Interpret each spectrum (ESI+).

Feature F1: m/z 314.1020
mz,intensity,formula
57.0707,11,C4H9+
71.0862,10,
86.0972,7,
120.0812,8,C8H10N+
121.0288,12,C7H5O2+
121.0649,6,C8H9O+
154.0864,31,
155.0900,7,
164.0714,7,C9H10NO2+
177.0550,10,C10H9O3+
183.0995,7,
190.0590,6,
190.1228,8,
194.0809,6,
204.0675,7,
219.1136,8,
254.0523,6,
255.0655,7,C15H11O4+
268.0651,8,
268.0974,100,C16H14NO3+
268.1335,24,
269.0808,7,
269.1289,16,
272.1292,6,
273.0760,7,C15H13O5+
286.1066,7,
296.0925,27,C17H14NO4+
314.1027,29,C17H16NO5+ (precursor)
Annotation: Ion C17H16NO5+, likely [M+H]+ of C17H15NO5; structure open. Confidence 0.83. tR 10.9 min.
Chance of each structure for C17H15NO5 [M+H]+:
  0.07 O=C(NC(Cc1ccccc1)C(=O)O)C(=O)c1ccc(O)cc1 (in silico)
  0.07 Benorilate, CC(=O)Nc1ccc(OC(=O)c2ccccc2OC(C)=O)cc1
  0.86 other

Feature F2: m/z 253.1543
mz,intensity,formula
81.0345,8,C5H5O+
81.0704,7,C6H9+
86.0972,7,C5H12N+
88.0765,11,C4H10NO+
95.0863,10,C7H11+
98.0604,8,C5H8NO+
123.0922,8,C7H11N2+
125.0604,9,C7H9O2+
140.0346,9,C6H6NO3+
140.0710,8,C7H10NO2+
147.0920,7,C9H11N2+
151.0873,8,C8H11N2O+
161.1326,8,C12H17+
163.0879,7,C9H11N2O+
165.1029,26,C9H13N2O+
167.0825,22,C8H11N2O2+
168.1026,100,C9H14NO2+
181.0974,25,C9H13N2O2+
193.0983,10,C10H13N2O2+
197.0600,12,
207.1517,8,
218.1181,6,C13H16NO2+
225.0551,13,
225.0902,6,
225.1605,13,C12H21N2O2+
236.0953,9,
236.1288,50,C13H18NO3+
253.1557,98,C13H21N2O3+ (precursor)
Annotation: Ion formula C13H21N2O3+; adduct and structure open. Confidence 0.94. tR 10.9 min.

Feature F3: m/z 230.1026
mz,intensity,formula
55.0551,22,C4H7+
70.0656,16,C4H8N+
72.0816,19,C4H10N+
81.0341,17,C5H5O+
83.0498,77,C5H7O+
86.0609,77,C4H8NO+
86.0971,22,C5H12N+
97.0291,18,C5H5O2+
98.0608,100,C5H8NO+
99.0445,25,C5H7O2+
105.0705,35,C8H9+
108.0449,17,C6H6NO+
111.0442,16,C6H7O2+
151.0871,18,
152.0903,53,
166.0861,15,C9H12NO2+
172.1125,18,
182.0816,39,C9H12NO3+
184.0973,15,C9H14NO3+
184.1141,17,
184.1328,17,
194.0815,100,C10H12NO3+
194.1008,36,
202.0872,19,
202.1231,26,
212.0896,57,
212.1097,28,
212.1292,18,
Annotation: Ion formula C10H16NO5+; adduct and structure open. Confidence 0.99. tR 10.9 min.

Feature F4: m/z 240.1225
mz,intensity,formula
69.0705,3,C5H9+
81.0344,2,C5H5O+
86.0971,4,C5H12N+
87.1004,2,
98.0971,3,C6H12N+
99.1005,2,
126.0554,17,C6H8NO2+
136.1120,6,C9H14N+
137.0962,3,C9H13O+
138.0552,2,C7H8NO2+
139.0188,1,
140.0347,3,C6H6NO3+
168.1031,2,C9H14NO2+
182.1183,17,C10H16NO2+
188.0654,2,
194.0842,2,
194.1181,31,C11H16NO2+
197.0700,5,C9H11NO4+•
198.1128,2,C10H16NO3+
199.0551,2,
212.0728,2,
212.1844,6,
217.0659,6,
222.0768,2,
222.1137,17,C12H16NO3+
223.1107,2,
235.0775,4,
240.1245,100,C12H18NO4+ (precursor)
Annotation: Ion C12H18NO4+, likely [M+H]+ of C12H17NO4; structure open. Confidence 0.97. tR 10.9 min.

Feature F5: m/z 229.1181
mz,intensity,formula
61.0294,4,C2H5O2+
67.0551,3,
70.0660,13,C4H8N+
81.0343,5,C5H5O+
83.0498,4,C5H7O+
86.0608,4,C4H8NO+
86.0972,4,
95.0136,7,C5H3O2+
98.0610,8,C5H8NO+
105.0709,4,
109.1017,7,C8H13+
135.0925,7,C8H11N2+
139.0873,11,C7H11N2O+
147.0446,11,C9H7O2+
147.0927,4,
149.0712,10,C8H9N2O+
151.0870,100,C8H11N2O+
159.0805,4,
165.1035,12,C9H13N2O+
172.1126,4,
175.0875,9,C10H11N2O+
181.0973,10,C9H13N2O2+
183.0830,7,
193.0976,62,C10H13N2O2+
194.0818,7,C10H12NO3+
201.0540,8,
211.1098,29,
229.1191,49,C10H17N2O4+ (precursor)
Annotation: Ion C10H17N2O4+, likely [M+H]+ of C10H16N2O4; structure open. Likely class: Diazines. Confidence 0.98. tR 10.9 min.

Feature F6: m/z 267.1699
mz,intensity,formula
57.0708,5,C4H9+
69.0706,4,C5H9+
73.0291,7,C3H5O2+
86.0972,10,C5H12N+
89.0604,6,
98.0967,4,C6H12N+
121.1015,3,
123.0923,7,C7H11N2+
135.0924,13,C8H11N2+
137.1077,8,C8H13N2+
142.1233,8,C8H16NO+
147.0447,12,
147.0919,12,C9H11N2+
149.1076,7,C9H13N2+
151.0876,5,C8H11N2O+
154.0500,8,C7H8NO3+
154.0858,4,
163.0871,10,C9H11N2O+
165.1028,21,C9H13N2O+
177.1029,37,C10H13N2O+
181.0978,35,C9H13N2O2+
195.1134,100,C10H15N2O2+
211.0763,4,
211.1810,34,C12H23N2O+
221.1294,18,C12H17N2O2+
221.1660,10,C13H21N2O+
239.1759,8,C13H23N2O2+
267.1714,99,C14H23N2O3+ (precursor)
Annotation: Ion formula C14H23N2O3+; adduct and structure open. Confidence 0.92. tR 11.0 min.

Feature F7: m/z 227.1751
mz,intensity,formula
70.0660,13,C4H8N+
81.0342,30,C5H5O+
86.0972,100,C5H12N+
95.0860,6,C7H11+
114.0914,9,C6H12NO+
135.1169,9,C10H15+
153.0700,11,
154.1597,19,C10H20N+
155.0856,8,
163.0199,10,
163.1127,14,C11H15O+
163.9400,7,
171.0808,15,
180.1385,7,C11H18NO+
181.0654,14,
181.0979,7,
181.1426,40,
182.1547,25,C11H20NO+
199.0197,6,
199.0749,19,
199.0883,12,
199.1236,47,
199.1804,27,C11H23N2O+
200.1267,6,
205.0288,7,
209.0926,16,
209.1300,6,
227.1761,67,C12H23N2O2+ (precursor)
Annotation: Ion C12H23N2O2+, likely [M+H]+ of C12H22N2O2; structure open. Likely class: Carboxylic acids and derivatives. Confidence 0.92. tR 11.0 min.

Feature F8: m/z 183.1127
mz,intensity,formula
113.9643,4,
123.0922,8,C7H11N2+
135.0921,11,C8H11N2+
139.0871,3,C7H11N2O+
141.9591,2,
165.1027,69,C9H13N2O+
183.1132,100,C9H15N2O2+ (precursor)
Annotation: Ion formula C9H15N2O2+; adduct and structure open. Confidence 0.99. tR 11.0 min.

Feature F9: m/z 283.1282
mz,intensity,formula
69.0705,2,
81.0340,2,
86.0972,9,C5H12N+
89.0602,4,
121.0285,3,
137.0601,3,
142.1231,100,C8H16NO+
151.0507,3,
171.0446,2,
219.1139,12,C12H15N2O2+
237.1245,9,C12H17N2O3+
240.1021,5,
255.2074,12,
256.0969,7,
265.1175,3,
Annotation: Ion C13H19N2O5+; neutral C13H18N2O5, RDBE 6; structure open. tR 11.1 min.

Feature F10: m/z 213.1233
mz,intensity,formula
61.0293,2,C2H5O2+
72.0816,2,
86.0971,2,
123.0922,2,
135.0921,23,C8H11N2+
147.0921,2,
149.1078,8,C9H13N2+
151.0870,3,C8H11N2O+
159.0922,2,
165.1028,3,C9H13N2O+
168.1389,1,
177.1028,47,C10H13N2O+
178.1063,2,
195.1133,39,C10H15N2O2+
196.1163,1,
213.1239,100,C10H17N2O3+ (precursor)
Annotation: Ion C10H17N2O3+, likely [M+H]+ of C10H16N2O3; structure open. Likely class: Diazines. Confidence 0.99. tR 11.2 min.
Chance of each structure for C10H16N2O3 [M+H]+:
  0.08 Cc1cnc(C)c(CC(O)C(O)CO)n1 (in silico)
  0.07 4-(5,6-dimethylpyrazin-2-yl)butane-1,2,3-triol, Cc1ncc(CC(O)C(O)CO)nc1C
  0.04 Cc1cnc(CC(O)C(O)CO)c(C)n1 (in silico)
  0.81 other

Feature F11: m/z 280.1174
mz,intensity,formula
81.0342,5,C5H5O+
86.0962,3,
95.0858,3,
107.0861,5,C8H11+
109.0652,3,
117.9599,3,
121.0293,4,
135.0806,6,C9H11O+
150.0550,3,
155.0853,3,
163.0760,100,C10H11O2+
168.0667,3,
177.0892,5,
177.1043,5,
178.1215,3,
183.0813,4,C13H11O+
195.1137,32,
206.1186,4,C12H16NO2+
211.0751,7,
223.8076,3,
234.1132,8,C13H16NO3+
234.1502,4,
252.1046,4,
253.0872,5,
256.9399,6,
262.1421,3,
Annotation: Ion formula C14H18NO5+; adduct and structure open. Confidence 0.99. tR 11.2 min.

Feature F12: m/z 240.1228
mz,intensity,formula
60.0295,2,
60.0452,1,C2H6NO+
69.0707,2,C5H9+
81.0343,6,C5H5O+
89.0606,2,C4H9O2+
108.0452,3,C6H6NO+
109.0290,1,C6H5O2+
123.0447,2,C7H7O2+
126.0555,12,C6H8NO2+
133.0322,2,
137.0966,2,C9H13O+
140.0346,3,C6H6NO3+
155.1074,2,C9H15O2+
166.1233,2,C10H16NO+
176.9601,2,
177.1032,2,
181.0974,2,
192.1408,2,
194.0824,2,C10H12NO3+
194.1178,15,C11H16NO2+
212.1084,2,
212.1288,1,C11H18NO3+
216.9937,2,
222.0770,1,
222.1129,7,C12H16NO3+
222.1507,1,
223.1092,2,
240.1241,100,C12H18NO4+ (precursor)
Annotation: Ion C12H18NO4+, likely [M+H]+ of C12H17NO4; structure open. Confidence 0.89. tR 11.3 min.

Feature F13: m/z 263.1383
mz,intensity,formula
69.0710,12,C5H9+
70.0659,43,C4H8N+
81.0705,12,C6H9+
93.0706,14,C7H9+
94.0296,13,C5H4NO+
95.0862,24,C7H11+
107.0501,9,C7H7O+
108.0451,26,C6H6NO+
121.0651,9,C8H9O+
167.0705,15,C9H11O3+
175.0759,32,C11H11O2+
177.1033,19,C10H13N2O+
181.0541,15,
191.1191,19,C11H15N2O+
191.1550,11,C12H19N2+
199.0651,29,
203.0707,19,C12H11O3+
204.1272,18,C12H16N2O+•
213.0665,10,
217.0755,13,
217.1319,14,
219.1132,23,C12H15N2O2+
219.1502,46,C13H19N2O+
221.1188,17,C13H17O3+
222.9619,14,
245.0989,14,
245.1257,10,
263.1393,100,C14H19N2O3+ (precursor)
Annotation: Best ion formula, uncertain: C14H19N2O3+. Confidence 0.66. tR 11.4 min.

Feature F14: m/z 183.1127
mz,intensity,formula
72.9379,2,
97.9694,2,
113.9641,7,
118.9680,2,
123.0921,8,C7H11N2+
135.0920,13,C8H11N2+
139.0869,3,C7H11N2O+
141.9590,4,
141.9841,2,
155.0856,3,
159.9693,1,
165.1026,72,C9H13N2O+
183.1129,100,C9H15N2O2+ (precursor)
Annotation: Ion formula C9H15N2O2+; adduct and structure open. Confidence 0.99. tR 11.4 min.

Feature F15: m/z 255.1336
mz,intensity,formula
60.0452,14,C2H6NO+
84.0817,3,
86.0969,6,C5H12N+
95.0859,3,
109.1017,4,
135.0812,3,
135.0921,15,C8H11N2+
147.0920,6,C9H11N2+
149.1077,10,C9H13N2+
151.0868,5,C8H11N2O+
159.0920,8,C10H11N2+
165.0704,4,
165.1030,12,C9H13N2O+
169.1052,4,
177.1028,100,C10H13N2O+
195.1133,63,C10H15N2O2+
210.1499,6,
213.1240,11,C10H17N2O3+
217.1016,3,
220.7751,4,
227.0707,12,
228.1031,4,
233.0244,4,
233.0973,8,
235.1125,5,
237.1244,73,C12H17N2O3+
238.1268,4,
255.1362,34,C12H19N2O4+ (precursor)
Annotation: Ion C12H19N2O4+, likely [M+H]+ of C12H18N2O4; structure open. Confidence 0.95. tR 11.5 min.

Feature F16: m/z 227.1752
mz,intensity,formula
55.0550,11,C4H7+
56.9656,11,
57.0342,12,C3H5O+
70.0657,16,C4H8N+
71.0863,14,C5H11+
81.0343,32,C5H5O+
81.0704,12,C6H9+
83.0861,12,C6H11+
86.0972,100,C5H12N+
109.1012,9,C8H13+
114.0921,13,C6H12NO+
154.1015,14,
154.1595,21,C10H20N+
163.1071,14,
163.9409,14,
171.0811,17,
176.0961,23,
177.0989,12,
181.0982,12,
181.1784,10,
182.1542,25,C11H20NO+
185.1027,17,
188.1054,10,
199.0726,10,
199.0878,16,
199.1814,28,C11H23N2O+
209.0937,19,
227.1771,81,C12H23N2O2+ (precursor)
Annotation: Ion formula C12H23N2O2+; adduct and structure open. Likely class: Carboxylic acids and derivatives. Confidence 0.99. tR 11.5 min.
Chance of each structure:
  0.24 Leucylleucine, CC(C)CC(N)C(=O)NC(CC(C)C)C(=O)O as [M+H-H2O]+
  0.15 Cyclo-(Leu-Ile), CCC(C)C1N=C(O)C(CC(C)C)N=C1O as [M+H]+
  0.09 Cyclo(L-leucyl-leucyl), CC(C)CC1NC(=O)C(CC(C)C)NC1=O as [M+H]+
  0.04 H-Ile-Leu-OH, CCC(C)C(N)C(=O)NC(CC(C)C)C(=O)O as [M+H-H2O]+
  0.48 other

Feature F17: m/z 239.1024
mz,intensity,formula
57.0706,7,C4H9+
69.0708,7,C5H9+
72.0816,14,C4H10N+
81.0342,6,C5H5O+
81.0706,7,C6H9+
89.0604,34,C4H9O2+
95.0864,7,C7H11+
109.1013,6,C8H13+
114.0916,13,C6H12NO+
123.0810,4,C8H11O+
126.0550,13,C6H8NO2+
133.0864,10,
137.0966,6,C9H13O+
140.0344,4,C6H6NO3+
168.1061,4,
172.0070,4,
175.0867,6,C10H11N2O+
177.1016,6,
179.1435,8,
183.1178,4,
193.0978,100,C10H13N2O2+
194.0998,4,
194.1183,12,
195.1124,14,
198.0016,9,
211.0755,26,
216.0133,5,
221.1530,5,
Annotation: Ion C11H15N2O4+, likely [M+H]+ of C11H14N2O4; structure open. Likely class: Carboxylic acids and derivatives. Confidence 0.95. tR 11.5 min.

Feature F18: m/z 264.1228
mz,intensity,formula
58.0661,5,C3H8N+
70.0658,5,C4H8N+
105.0707,7,C8H9+
108.0450,100,C6H6NO+
123.1172,4,
136.0758,12,C8H10NO+
148.1122,6,C10H14N+
150.0917,8,C9H12NO+
160.0771,4,
174.1278,5,C12H16N+
176.1073,8,C11H14NO+
178.0865,34,C10H12NO2+
182.9014,4,
190.0957,12,
190.1228,4,
203.0494,5,
204.0650,5,
204.1024,4,C12H14NO2+
208.0979,3,
218.1186,17,C13H16NO2+
218.1545,12,
220.1528,5,
222.8059,3,
241.1088,4,
246.1131,7,C14H16NO3+
246.1498,9,
247.1467,4,
264.1238,28,C14H18NO4+ (precursor)
Annotation: Ion C14H18NO4+, likely [M+H]+ of C14H17NO4; structure open. Confidence 0.85. tR 11.5 min.

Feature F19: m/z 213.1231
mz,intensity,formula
61.0292,2,
67.0551,2,C5H7+
72.0816,2,C4H10N+
81.0706,3,C6H9+
85.1018,1,
86.0970,1,
93.0706,2,
107.0861,1,
113.0965,2,C7H13O+
121.1014,1,
123.0920,1,
131.9302,1,
135.0920,25,C8H11N2+
135.1163,1,
147.0922,2,C9H11N2+
149.1078,8,C9H13N2+
149.1326,2,
151.0867,3,C8H11N2O+
153.1283,1,
159.0924,1,
165.1027,3,C9H13N2O+
177.1028,47,C10H13N2O+
185.1662,1,
186.1283,1,
195.1132,41,C10H15N2O2+
213.1240,100,C10H17N2O3+ (precursor)
Annotation: Ion C10H17N2O3+, likely [M+H]+ of C10H16N2O3; structure open. Likely class: Diazines. Confidence 0.97. tR 11.6 min.
Chance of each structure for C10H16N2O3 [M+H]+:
  0.08 Cc1cnc(C)c(CC(O)C(O)CO)n1 (in silico)
  0.07 4-(5,6-dimethylpyrazin-2-yl)butane-1,2,3-triol, Cc1ncc(CC(O)C(O)CO)nc1C
  0.04 Cc1cnc(CC(O)C(O)CO)c(C)n1 (in silico)
  0.81 other

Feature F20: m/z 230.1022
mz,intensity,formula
60.0452,11,C2H6NO+
79.0545,10,C6H7+
81.0342,29,C5H5O+
86.0609,62,C4H8NO+
86.0972,21,C5H12N+
97.0291,19,C5H5O2+
98.0609,70,C5H8NO+
98.0973,10,C6H12N+
105.0704,16,C8H9+
107.0497,14,C7H7O+
109.0289,14,C6H5O2+
111.0445,12,C6H7O2+
135.0446,42,C8H7O2+
151.0872,18,
152.0904,36,
156.0894,20,
166.0871,14,C9H12NO2+
182.0814,26,C9H12NO3+
184.0849,59,
194.0818,100,C10H12NO3+
194.1012,37,
195.1386,13,
202.0876,21,
202.1240,16,
212.0723,52,
212.0947,14,
212.1102,22,
212.1294,23,
Annotation: Ion formula C10H16NO5+; adduct and structure open. Confidence 0.99. tR 11.6 min.

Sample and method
Source given for the study: cereal vinegar sediment (food)
MS platform: Q Exactive HF-X
Sample: extract: 80% methanol; material: cereal vinegar sediment; method: positive mode, HSS T3, Q Exactive HF-X
Project: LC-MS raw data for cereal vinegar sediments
